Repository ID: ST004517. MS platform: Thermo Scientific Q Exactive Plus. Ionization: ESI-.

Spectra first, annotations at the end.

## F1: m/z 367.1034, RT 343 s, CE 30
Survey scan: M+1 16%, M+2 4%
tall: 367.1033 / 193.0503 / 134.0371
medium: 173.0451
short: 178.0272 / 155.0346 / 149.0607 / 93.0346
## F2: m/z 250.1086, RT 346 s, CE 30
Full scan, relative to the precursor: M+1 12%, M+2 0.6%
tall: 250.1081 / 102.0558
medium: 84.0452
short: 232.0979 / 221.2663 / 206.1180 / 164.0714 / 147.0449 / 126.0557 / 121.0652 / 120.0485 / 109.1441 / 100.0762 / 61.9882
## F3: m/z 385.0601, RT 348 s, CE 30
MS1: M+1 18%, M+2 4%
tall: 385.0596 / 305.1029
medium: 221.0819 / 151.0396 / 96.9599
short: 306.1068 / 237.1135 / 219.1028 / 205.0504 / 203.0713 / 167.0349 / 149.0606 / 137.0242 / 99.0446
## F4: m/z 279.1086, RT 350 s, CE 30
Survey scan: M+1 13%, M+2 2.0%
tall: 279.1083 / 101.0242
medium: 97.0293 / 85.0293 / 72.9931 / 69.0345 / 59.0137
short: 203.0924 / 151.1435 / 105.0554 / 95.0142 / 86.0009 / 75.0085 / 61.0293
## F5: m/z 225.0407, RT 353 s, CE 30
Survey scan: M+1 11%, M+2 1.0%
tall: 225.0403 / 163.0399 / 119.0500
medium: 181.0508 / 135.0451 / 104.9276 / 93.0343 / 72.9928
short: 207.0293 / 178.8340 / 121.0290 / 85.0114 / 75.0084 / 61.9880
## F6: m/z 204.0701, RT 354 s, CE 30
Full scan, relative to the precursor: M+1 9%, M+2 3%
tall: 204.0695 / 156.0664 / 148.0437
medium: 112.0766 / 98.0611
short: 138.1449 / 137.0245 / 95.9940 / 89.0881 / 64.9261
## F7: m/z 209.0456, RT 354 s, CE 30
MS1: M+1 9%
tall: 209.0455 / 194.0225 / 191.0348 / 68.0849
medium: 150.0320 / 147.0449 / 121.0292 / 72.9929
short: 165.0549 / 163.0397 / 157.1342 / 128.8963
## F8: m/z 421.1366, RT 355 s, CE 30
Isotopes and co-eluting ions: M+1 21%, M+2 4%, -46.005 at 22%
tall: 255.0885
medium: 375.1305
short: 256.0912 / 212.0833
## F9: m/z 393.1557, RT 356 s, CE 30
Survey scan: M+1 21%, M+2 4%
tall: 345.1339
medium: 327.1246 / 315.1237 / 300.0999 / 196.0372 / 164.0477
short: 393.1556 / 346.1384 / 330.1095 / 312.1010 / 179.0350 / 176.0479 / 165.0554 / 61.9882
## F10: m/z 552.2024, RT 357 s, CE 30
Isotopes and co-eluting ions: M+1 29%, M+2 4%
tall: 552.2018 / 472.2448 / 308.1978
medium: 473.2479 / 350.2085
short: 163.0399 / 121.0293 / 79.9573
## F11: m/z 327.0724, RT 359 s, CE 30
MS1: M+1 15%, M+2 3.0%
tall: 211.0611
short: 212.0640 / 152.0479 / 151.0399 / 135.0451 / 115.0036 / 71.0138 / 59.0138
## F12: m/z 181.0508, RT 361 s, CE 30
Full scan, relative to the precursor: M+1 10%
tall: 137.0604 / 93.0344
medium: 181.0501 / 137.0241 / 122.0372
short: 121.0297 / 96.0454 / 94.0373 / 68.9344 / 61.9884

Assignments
F1 (367.1034): Putatively 3-O-Feruloylquinic acid (C17H20O9, [M-H]-): COc1cc(C=CC(=O)OC2CC(O)(C(=O)O)CC(O)C2O)ccc1O. Belongs to Organic oxygen compounds > Organooxygen compounds.
Annotated peaks: 93.0346 C6H5O-; 134.0371 C8H6O2-•; 149.0607 C9H9O2- (*C=Cc1ccc(O)c(OC)c1); 155.0346 C7H7O4-; 173.0451 C7H9O5- (*C1CC(O)(C(=O)O)CC(O)C1O); 193.0503 C10H9O4- (*OC(=O)C=Cc1ccc(O)c(OC)c1); 367.1033 C17H19O9- precursor
F2 (250.1086): Ion C13H16NO4-, likely [M-H]- of C13H17NO4; structure open. Likely class: Carboxylic acids and derivatives.
Annotated peaks: 84.0452 C4H6NO-; 100.0762 C5H10NO-; 102.0558 C4H8NO2-; 121.0652 C8H9O-; 126.0557 C6H8NO2-; 147.0449 C9H7O2-; 164.0714 C9H10NO2- (loss of C4H6O2); 206.1180 C12H16NO2- (loss of CO2); 232.0979 C13H14NO3- (loss of H2O); 250.1081 C13H16NO4- precursor
Chance of each structure for C13H17NO4 [M-H]-: O=C(O)CCCNC(=O)CCc1ccc(O)cc1 (in silico): 0.20; other: 0.80
F3 (385.0601): Ion C16H17O9S-, likely [M-H]- of C16H18O9S; structure open.
Annotated peaks: 96.9599 HO4S-; 99.0446 C5H7O2-; 137.0242 C7H5O3-; 149.0606 C9H9O2-; 151.0396 C8H7O3-; 167.0349 C8H7O4-; 219.1028 C13H15O3-; 221.0819 C12H13O4-; 305.1029 C16H17O6- (loss of SO3); 385.0596 C16H17O9S- precursor
F4 (279.1086): Composition C11H19O8-; not identified further.
Annotated peaks: 59.0137 C2H3O2-; 61.0293 C2H5O2-; 69.0345 C4H5O-; 72.9931 C2HO3-; 75.0085 C2H3O3-; 85.0293 C4H5O2-; 95.0142 C5H3O2-; 97.0293 C5H5O2-; 101.0242 C4H5O3-; 105.0554 C4H9O3-; 203.0924 C9H15O5- (loss of C2H4O3); 279.1083 C11H19O8- precursor
F5 (225.0407): Composition C10H9O6-; not identified further. (p = 1.00).
Annotated peaks: 72.9928 C2HO3-; 75.0084 C2H3O3-; 93.0343 C6H5O-; 119.0500 C8H7O-; 121.0290 C7H5O2-; 135.0451 C8H7O2- (loss of C2H2O4); 163.0399 C9H7O3- (loss of CH2O3); 181.0508 C9H9O4- (loss of CO2); 207.0293 C10H7O5- (loss of H2O); 225.0403 C10H9O6- precursor
F6 (204.0701): Composition C8H14NO3S-; not identified further. Likely class: Carboxylic acids and derivatives.
Annotated peaks: 98.0611 C5H8NO-; 112.0766 C6H10NO- (loss of C2H4O2S); 148.0437 C5H10NO2S- (loss of C3H4O); 156.0664 C7H10NO3- (loss of CH4S); 204.0695 C8H14NO3S- precursor
F7 (209.0456): Composition C10H9O5-; not identified further.
Annotated peaks: 72.9929 C2HO3-; 121.0292 C7H5O2- (loss of C3H4O3); 147.0449 C9H7O2- (loss of CH2O3); 150.0320 C8H6O3-•; 163.0397 C9H7O3- (loss of CH2O2); 165.0549 C9H9O3- (loss of CO2); 191.0348 C10H7O4- (loss of H2O); 194.0225 C9H6O5-•; 209.0455 C10H9O5- precursor
F8 (421.1366): Composition C18H21N4O8-; not identified further. (p = 1.00).
Annotated peaks: 212.0833 C12H10N3O-; 255.0885 C13H11N4O2-; 375.1305 C17H19N4O6- (loss of CH2O2)
F9 (393.1557): Composition C20H25O8-; not identified further.
Annotated peaks: 164.0477 C9H8O3-•; 165.0554 C9H9O3-; 179.0350 C9H7O4-; 196.0372 C9H8O5-•; 300.0999 C17H16O5-•; 315.1237 C18H19O5- (loss of C2H6O3); 327.1246 C19H19O5- (loss of CH6O3); 345.1339 C19H21O6- (loss of CH4O2); 393.1556 C20H25O8- precursor
F10 (552.2024): Ion C25H34N3O9S-, likely [M-H]- of C25H35N3O9S; structure open. Likely class: Organic sulfuric acids and derivatives.
Annotated peaks: 121.0293 C7H5O2-; 308.1978 C16H26N3O3-; 350.2085 C18H28N3O4-; 472.2448 C25H34N3O6- (loss of SO3); 552.2018 C25H34N3O9S- precursor
F11 (327.0724): Ion C14H15O9-, likely [M-H]- of C14H16O9; structure open.
Annotated peaks: 71.0138 C3H3O2-; 115.0036 C4H3O4-; 135.0451 C8H7O2-; 151.0399 C8H7O3-; 211.0611 C10H11O5-
F12 (181.0508): Composition C9H9O4-; not identified further.
Annotated peaks: 93.0344 C6H5O- (loss of C3H4O3); 121.0297 C7H5O2- (loss of C2H4O2); 122.0372 C7H6O2-•; 137.0241 C7H5O3- (loss of C2H4O); 137.0604 C8H9O2- (loss of CO2); 181.0501 C9H9O4- precursor
